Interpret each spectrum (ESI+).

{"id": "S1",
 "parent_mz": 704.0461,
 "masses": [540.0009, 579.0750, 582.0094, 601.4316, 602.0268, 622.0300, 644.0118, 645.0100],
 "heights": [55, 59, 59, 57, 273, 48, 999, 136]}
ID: No annotation. tR 2.7 min.

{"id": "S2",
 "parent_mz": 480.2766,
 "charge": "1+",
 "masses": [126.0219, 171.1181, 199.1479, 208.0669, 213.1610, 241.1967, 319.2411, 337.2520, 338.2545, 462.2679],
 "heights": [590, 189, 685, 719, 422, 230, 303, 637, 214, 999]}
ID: Composition C26H42NO5S+; not identified further. Likely class: Steroids and steroid derivatives. tR 3.9 min.
Assigned peaks: m/z 126.0219 C2H8NO3S+; m/z 199.1479 C15H19+; m/z 319.2411 C24H31+; m/z 337.2520 C24H33O+; m/z 462.2679 C26H40NO4S+

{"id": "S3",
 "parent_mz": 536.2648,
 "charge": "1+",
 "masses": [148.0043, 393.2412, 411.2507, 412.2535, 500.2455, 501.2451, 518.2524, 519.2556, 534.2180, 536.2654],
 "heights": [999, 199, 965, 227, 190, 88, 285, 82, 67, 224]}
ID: Composition C26H43NNaO7S+; not identified further. Likely class: Steroids and steroid derivatives. tR 3.9 min.
Assigned peaks: m/z 148.0043 C2H7NNaO3S+; m/z 411.2507 C24H36NaO4+; m/z 536.2654 precursor

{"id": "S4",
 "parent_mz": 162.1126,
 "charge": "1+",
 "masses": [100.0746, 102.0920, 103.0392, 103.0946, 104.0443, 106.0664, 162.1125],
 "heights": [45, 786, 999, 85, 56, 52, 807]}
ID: Composition C7H16NO3+; not identified further. Likely class: Organonitrogen compounds. tR 0.3 min.
Assigned peaks: m/z 102.0920 C5H12NO+; m/z 103.0392 C4H7O3+; m/z 162.1125 precursor

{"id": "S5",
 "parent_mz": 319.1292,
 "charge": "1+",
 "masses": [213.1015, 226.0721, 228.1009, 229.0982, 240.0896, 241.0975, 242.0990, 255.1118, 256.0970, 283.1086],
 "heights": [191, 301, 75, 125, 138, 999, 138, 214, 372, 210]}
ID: C16H19N2O5+; most likely C16H18N2O5 as [M+H]+. No structure assigned. tR 3.3 min.
Candidates for C16H18N2O5 [M+H]+, with the chance of each: C=CC1=C(C)C(O)(C=C2NC(=O)C(CCC(=O)O)=C2C)NC1=O 0.10; C=CC1=C(C)C(=O)NC1(O)C=C1NC(=O)C(CCC(=O)O)=C1C 0.08; C=CC1=C(C)C(=O)NC1=CC1(O)NC(=O)C(CCC(=O)O)=C1C 0.05; other 0.77
Assigned peaks: m/z 213.1015 C13H13N2O+; m/z 228.1009 C14H14NO2+; m/z 240.0896 C14H12N2O2+•; m/z 241.0975 C14H13N2O2+; m/z 255.1118 C15H15N2O2+; m/z 256.0970 C15H14NO3+; m/z 283.1086 C16H15N2O3+

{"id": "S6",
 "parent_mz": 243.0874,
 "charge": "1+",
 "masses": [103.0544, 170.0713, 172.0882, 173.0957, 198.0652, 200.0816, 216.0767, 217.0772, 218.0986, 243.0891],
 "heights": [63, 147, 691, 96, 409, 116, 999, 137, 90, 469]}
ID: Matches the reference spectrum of lumichrome. Formula C12H10N4O2, ion [M+H]+, structure Cc1cc2nc3nc(O)nc(O)c3nc2cc1C. Belongs to Organoheterocyclic compounds > Pteridines and derivatives. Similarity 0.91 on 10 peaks. tR 3.4 min.
Assigned peaks: m/z 103.0544 C8H7+; m/z 170.0713 C10H8N3+; m/z 198.0652 C11H8N3O+; m/z 200.0816 C11H10N3O+; m/z 216.0767 C11H10N3O2+; m/z 243.0891 precursor

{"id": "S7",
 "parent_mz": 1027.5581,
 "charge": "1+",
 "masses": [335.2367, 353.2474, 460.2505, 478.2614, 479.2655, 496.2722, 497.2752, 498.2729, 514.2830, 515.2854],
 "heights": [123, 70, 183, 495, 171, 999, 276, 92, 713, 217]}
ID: Composition C52H87N2O14S2+; not identified further. Likely class: Steroids and steroid derivatives. tR 3.9 min.
Assigned peaks: m/z 460.2505 C26H38NO4S+; m/z 478.2614 C26H40NO5S+; m/z 496.2722 C26H42NO6S+; m/z 498.2729 C22H44NO9S+; m/z 514.2830 C26H44NO7S+

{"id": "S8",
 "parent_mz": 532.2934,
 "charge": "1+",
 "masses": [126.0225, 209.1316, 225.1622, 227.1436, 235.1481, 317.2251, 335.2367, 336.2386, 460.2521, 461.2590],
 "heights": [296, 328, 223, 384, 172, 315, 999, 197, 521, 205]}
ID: C26H46NO8S+; most likely C26H45NO8S as [M+H]+. No structure assigned. Likely class: Steroids and steroid derivatives. tR 3.5 min.
Candidates for C26H45NO8S [M+H]+, with the chance of each: CC(CCC(=O)NCCS(=O)(=O)O)C1CCC2(O)C3C(O)CC4CC(O)CC(O)C4(C)C3CCC12C 0.04; CC(CCC(=O)NCCS(=O)(=O)O)C1CCC2C3C(O)C(O)C4CC(O)CCC4(C)C3CC(O)C12C (in silico) 0.03; CC(CCC(=O)NCCS(=O)(=O)O)C1CCC2C3C(O)CC4CC(O)CC(O)C4(C)C3CC(O)C12C (in silico) 0.03; other 0.90
Assigned peaks: m/z 126.0225 C2H8NO3S+; m/z 209.1316 C16H17+; m/z 227.1436 C16H19O+; m/z 235.1481 C18H19+; m/z 335.2367 C24H31O+; m/z 460.2521 C26H38NO4S+; m/z 461.2590 C26H39NO4S+•

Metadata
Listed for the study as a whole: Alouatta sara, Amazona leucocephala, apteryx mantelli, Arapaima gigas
Instrument: maXis
Run details: order: ciconiiformes; extract: methanol (100%); method: positive ESI, C18, maXis qTOF; material: gall bladder
Project: BileAcid - AnimalExtracts 88 positive
MassIVE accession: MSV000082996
